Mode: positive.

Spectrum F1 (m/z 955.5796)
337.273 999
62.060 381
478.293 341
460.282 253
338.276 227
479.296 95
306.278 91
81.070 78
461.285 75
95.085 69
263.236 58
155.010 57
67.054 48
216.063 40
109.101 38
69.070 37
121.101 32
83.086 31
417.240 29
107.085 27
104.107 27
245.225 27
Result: Composition C46H89N2O14P2+; not identified further. Estimated probability 0.91. Elutes at 5.0 min.
Assigned peaks: m/z 62.060 C2H8NO+ | m/z 67.054 C5H7+ | m/z 81.070 C6H9+ | m/z 95.085 C7H11+ | m/z 155.010 C3H8O5P+ | m/z 216.063 C5H15NO6P+ | m/z 263.236 C18H31O+ | m/z 306.278 C20H36NO+ | m/z 337.273 C21H37O3+

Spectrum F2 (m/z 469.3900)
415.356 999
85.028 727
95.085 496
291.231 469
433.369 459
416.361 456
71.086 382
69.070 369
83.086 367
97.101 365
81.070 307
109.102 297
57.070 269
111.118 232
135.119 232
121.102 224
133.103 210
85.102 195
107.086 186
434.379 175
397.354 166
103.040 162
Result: Best formula C28H52O5 as [M+H]+; not identified further. Elutes at 5.7 min.
Assigned peaks: m/z 57.070 C4H9+ | m/z 69.070 C5H9+ | m/z 71.086 C5H11+ | m/z 81.070 C6H9+ | m/z 83.086 C6H11+ | m/z 85.028 C4H5O2+ | m/z 85.102 C6H13+ | m/z 95.085 C7H11+ | m/z 97.101 C7H13+ | m/z 103.040 C4H7O3+ | m/z 107.086 C8H11+ | m/z 415.356 C28H47O2+ (3 H2O lost) | m/z 433.369 C28H49O3+ (2 H2O lost)

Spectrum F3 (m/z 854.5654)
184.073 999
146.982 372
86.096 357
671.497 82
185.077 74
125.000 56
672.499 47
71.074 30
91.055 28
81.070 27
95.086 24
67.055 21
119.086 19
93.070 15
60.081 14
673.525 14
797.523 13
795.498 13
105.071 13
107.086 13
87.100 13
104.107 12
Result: Composition C48H82NNaO8P+; not identified further. Another ion of the same compound would help confirm this. Estimated probability 0.95. Elutes at 5.7 min.
Assigned peaks: m/z 86.096 C5H12N+ | m/z 146.982 C2H5NaO4P+

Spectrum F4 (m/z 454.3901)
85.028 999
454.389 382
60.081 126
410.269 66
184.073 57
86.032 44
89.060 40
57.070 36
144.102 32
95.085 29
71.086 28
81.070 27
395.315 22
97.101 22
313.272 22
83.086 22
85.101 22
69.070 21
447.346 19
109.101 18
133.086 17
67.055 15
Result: CAR 20:1, C27H51NO4, [M+H]+; acylcarnitine by its class-specific fragments. Elutes at 5.3 min.
Assigned peaks: m/z 60.081 C3H10N+ | m/z 85.028 C4H5O2+ | m/z 454.389 precursor

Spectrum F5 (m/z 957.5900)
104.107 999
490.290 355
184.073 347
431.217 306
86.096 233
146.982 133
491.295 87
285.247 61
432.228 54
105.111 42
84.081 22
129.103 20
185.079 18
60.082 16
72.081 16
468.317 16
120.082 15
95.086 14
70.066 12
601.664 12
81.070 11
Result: Composition C44H92N2NaO14P2+; not identified further. Likely class: Glycerophospholipids. Estimated probability 0.98. Elutes at 4.9 min.
Assigned peaks: m/z 86.096 C5H12N+ | m/z 104.107 C5H14NO+ | m/z 146.982 C2H5NaO4P+

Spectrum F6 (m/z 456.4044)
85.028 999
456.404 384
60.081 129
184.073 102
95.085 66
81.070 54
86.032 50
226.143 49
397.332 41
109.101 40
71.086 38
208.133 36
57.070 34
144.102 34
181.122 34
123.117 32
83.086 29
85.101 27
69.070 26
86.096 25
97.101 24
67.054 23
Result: [M+H]+ of CAR 20:0, C27H53NO4 (rule-based lipid annotation). Elutes at 5.4 min.
Assigned peaks: m/z 60.081 C3H10N+ | m/z 81.070 C6H9+ | m/z 85.028 C4H5O2+ | m/z 95.085 C7H11+ | m/z 226.143 C12H20NO3+ | m/z 397.332 C24H45O4+ (C3H9N lost) | m/z 456.404 precursor

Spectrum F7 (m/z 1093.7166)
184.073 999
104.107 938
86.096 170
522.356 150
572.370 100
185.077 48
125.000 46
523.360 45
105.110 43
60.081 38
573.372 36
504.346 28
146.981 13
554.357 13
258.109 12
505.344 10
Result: Lipid LPC 19:1 (C27H54NO7P, [2M+Na]+); chains and positions are not fixed. Another ion of the same compound would help confirm this. Estimated probability 0.92. Elutes at 5.2 min.
Assigned peaks: m/z 86.096 C5H12N+ | m/z 104.107 C5H14NO+

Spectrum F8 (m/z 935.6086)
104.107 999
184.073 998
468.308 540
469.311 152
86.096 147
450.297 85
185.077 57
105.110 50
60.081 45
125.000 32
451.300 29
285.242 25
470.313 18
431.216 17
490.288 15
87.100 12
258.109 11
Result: Composition C44H93N2O14P2+; not identified further. Estimated probability 0.98. Elutes at 4.8 min.
Assigned peaks: m/z 60.081 C3H10N+ | m/z 86.096 C5H12N+ | m/z 104.107 C5H14NO+ | m/z 184.073 C5H15NO4P+

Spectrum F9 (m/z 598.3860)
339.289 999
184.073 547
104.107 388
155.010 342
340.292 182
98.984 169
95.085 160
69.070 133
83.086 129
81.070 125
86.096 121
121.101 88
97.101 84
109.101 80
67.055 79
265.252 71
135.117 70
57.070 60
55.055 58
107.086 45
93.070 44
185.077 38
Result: lysophosphatidylcholine; LPC 24:5; C32H56NO7P; [M+H]+. Elutes at 5.3 min.
Assigned peaks: m/z 55.055 C4H7+ | m/z 57.070 C4H9+ | m/z 67.055 C5H7+ | m/z 69.070 C5H9+ | m/z 81.070 C6H9+ | m/z 83.086 C6H11+ | m/z 86.096 C5H12N+ | m/z 93.070 C7H9+ | m/z 95.085 C7H11+ | m/z 97.101 C7H13+ | m/z 98.984 H4O4P+ | m/z 104.107 C5H14NO+ | m/z 107.086 C8H11+ | m/z 109.101 C8H13+ | m/z 121.101 C9H13+ | m/z 135.117 C10H15+ | m/z 155.010 C3H8O5P+ | m/z 184.073 C5H15NO4P+ | m/z 265.252 C18H33O+ | m/z 339.289 C21H39O3+

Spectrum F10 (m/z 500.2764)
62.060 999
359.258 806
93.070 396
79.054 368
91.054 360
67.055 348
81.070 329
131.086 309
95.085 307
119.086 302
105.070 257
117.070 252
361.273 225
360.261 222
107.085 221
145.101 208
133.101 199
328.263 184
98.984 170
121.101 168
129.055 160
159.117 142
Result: Composition C25H43NO7P+; not identified further. Estimated probability 1.00. Elutes at 4.9 min.
Assigned peaks: m/z 62.060 C2H8NO+ | m/z 67.055 C5H7+ | m/z 79.054 C6H7+ | m/z 81.070 C6H9+ | m/z 91.054 C7H7+ | m/z 93.070 C7H9+ | m/z 95.085 C7H11+ | m/z 98.984 H4O4P+ | m/z 105.070 C8H9+ | m/z 107.085 C8H11+ | m/z 117.070 C9H9+ | m/z 119.086 C9H11+ | m/z 121.101 C9H13+ | m/z 129.055 C6H9O3+ | m/z 131.086 C10H11+ | m/z 133.101 C10H13+ | m/z 145.101 C11H13+ | m/z 159.117 C12H15+ | m/z 328.263 C22H34NO+ | m/z 359.258 C23H35O3+ | m/z 361.273 C23H37O3+

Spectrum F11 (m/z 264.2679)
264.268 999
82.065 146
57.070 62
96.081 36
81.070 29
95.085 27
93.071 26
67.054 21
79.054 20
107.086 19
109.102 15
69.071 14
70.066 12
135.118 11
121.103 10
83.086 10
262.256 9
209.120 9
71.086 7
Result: Composition C18H34N+; not identified further. May be an in-source fragment. Estimated probability 0.96. Elutes at 4.8 min.
Assigned peaks: m/z 57.070 C4H9+ | m/z 67.054 C5H7+ | m/z 69.071 C5H9+ | m/z 70.066 C4H8N+ | m/z 71.086 C5H11+ | m/z 79.054 C6H7+ | m/z 81.070 C6H9+ | m/z 82.065 C5H8N+ | m/z 83.086 C6H11+ | m/z 93.071 C7H9+ | m/z 95.085 C7H11+ | m/z 96.081 C6H10N+ | m/z 107.086 C8H11+ | m/z 264.268 precursor

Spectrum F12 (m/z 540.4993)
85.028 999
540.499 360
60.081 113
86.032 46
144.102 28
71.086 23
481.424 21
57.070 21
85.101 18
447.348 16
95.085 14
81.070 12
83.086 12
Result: Level 3: CAR 26:0 | C33H65NO4 | [M+H]+. Elutes at 5.8 min.
Assigned peaks: m/z 60.081 C3H10N+ | m/z 85.028 C4H5O2+ | m/z 540.499 precursor

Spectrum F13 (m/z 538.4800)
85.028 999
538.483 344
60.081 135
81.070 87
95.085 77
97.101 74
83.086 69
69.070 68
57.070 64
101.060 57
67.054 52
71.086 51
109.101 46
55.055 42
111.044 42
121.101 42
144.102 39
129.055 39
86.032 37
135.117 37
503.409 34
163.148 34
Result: Composition C33H64NO4+; not identified further. Estimated probability 0.98. Elutes at 5.6 min.
Assigned peaks: m/z 55.055 C4H7+ | m/z 57.070 C4H9+ | m/z 60.081 C3H10N+ | m/z 67.054 C5H7+ | m/z 69.070 C5H9+ | m/z 71.086 C5H11+ | m/z 81.070 C6H9+ | m/z 83.086 C6H11+ | m/z 85.028 C4H5O2+ | m/z 95.085 C7H11+ | m/z 97.101 C7H13+ | m/z 101.060 C5H9O2+ | m/z 109.101 C8H13+ | m/z 111.044 C6H7O2+ | m/z 121.101 C9H13+ | m/z 538.483 precursor

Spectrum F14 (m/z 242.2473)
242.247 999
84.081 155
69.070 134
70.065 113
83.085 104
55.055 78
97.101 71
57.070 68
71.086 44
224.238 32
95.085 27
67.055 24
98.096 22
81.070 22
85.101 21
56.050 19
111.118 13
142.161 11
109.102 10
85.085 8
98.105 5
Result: Composition C15H32NO+; not identified further. Estimated probability 1.00. Elutes at 5.7 min.
Assigned peaks: m/z 55.055 C4H7+ | m/z 56.050 C3H6N+ | m/z 57.070 C4H9+ | m/z 67.055 C5H7+ | m/z 69.070 C5H9+ | m/z 70.065 C4H8N+ | m/z 71.086 C5H11+ | m/z 81.070 C6H9+ | m/z 83.085 C6H11+ | m/z 84.081 C5H10N+ | m/z 85.101 C6H13+ | m/z 95.085 C7H11+ | m/z 97.101 C7H13+ | m/z 98.096 C6H12N+ | m/z 109.102 C8H13+ | m/z 224.238 C15H30N+ (H2O lost) | m/z 242.247 precursor

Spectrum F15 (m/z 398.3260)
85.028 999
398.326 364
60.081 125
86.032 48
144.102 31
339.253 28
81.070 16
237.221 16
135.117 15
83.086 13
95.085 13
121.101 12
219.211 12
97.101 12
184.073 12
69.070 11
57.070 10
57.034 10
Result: Composition C23H44NO4+; not identified further. Estimated probability 1.00. Elutes at 4.9 min.
Assigned peaks: m/z 60.081 C3H10N+ | m/z 85.028 C4H5O2+ | m/z 398.326 precursor

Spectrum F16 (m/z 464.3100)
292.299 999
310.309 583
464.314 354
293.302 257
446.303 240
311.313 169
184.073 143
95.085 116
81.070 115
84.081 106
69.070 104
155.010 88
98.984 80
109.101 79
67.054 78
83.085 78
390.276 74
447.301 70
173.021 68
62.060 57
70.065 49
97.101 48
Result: Ion C23H47NO6P+, likely [M+H]+ of C23H46NO6P; structure open. Estimated probability 0.96. Elutes at 5.2 min.
Assigned peaks: m/z 62.060 C2H8NO+ | m/z 67.054 C5H7+ | m/z 69.070 C5H9+ | m/z 70.065 C4H8N+ | m/z 81.070 C6H9+ | m/z 83.085 C6H11+ | m/z 84.081 C5H10N+ | m/z 95.085 C7H11+ | m/z 97.101 C7H13+ | m/z 98.984 H4O4P+ | m/z 109.101 C8H13+ | m/z 155.010 C3H8O5P+ | m/z 173.021 C3H10O6P+ | m/z 184.073 C5H15NO4P+ | m/z 292.299 C20H38N+ | m/z 310.309 C20H40NO+ | m/z 390.276 C20H41NO4P+ (C3H6O2 lost) | m/z 446.303 C23H45NO5P+ (H2O lost) | m/z 464.314 precursor
Candidates for C23H46NO6P [M+H]+, with the chance of each: 0.13 CCCCCC=CCC=CCCCCCCCCNCCOP(=O)(O)OCC(O)CO (in silico) | 0.87 not listed

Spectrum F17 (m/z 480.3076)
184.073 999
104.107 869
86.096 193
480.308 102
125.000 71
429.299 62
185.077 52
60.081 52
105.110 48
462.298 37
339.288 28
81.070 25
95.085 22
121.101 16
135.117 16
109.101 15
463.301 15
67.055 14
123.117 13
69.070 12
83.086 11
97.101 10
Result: [M+H]+ of LPC 15:1, C23H46NO7P (rule-based lipid annotation). Elutes at 4.9 min.
Assigned peaks: m/z 60.081 C3H10N+ | m/z 86.096 C5H12N+ | m/z 104.107 C5H14NO+ | m/z 125.000 C2H6O4P+ | m/z 184.073 C5H15NO4P+ | m/z 480.308 precursor

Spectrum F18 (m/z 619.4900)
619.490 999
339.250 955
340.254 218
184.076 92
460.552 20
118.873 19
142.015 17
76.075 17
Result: Composition C36H68NaO6+; not identified further. Another ion of the same compound would help confirm this. Estimated probability 0.97. Elutes at 6.0 min.
Assigned peaks: m/z 339.250 C18H36NaO4+ | m/z 619.490 precursor

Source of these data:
Species: Homo sapiens
Mass spectrometer: Q Exactive
Preparation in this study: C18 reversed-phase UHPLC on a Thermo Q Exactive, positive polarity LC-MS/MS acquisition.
Method: C18 RP-UHPLC, positive mode, Q Exactive
Material: blood plasma
Title: ONR HumanStudy
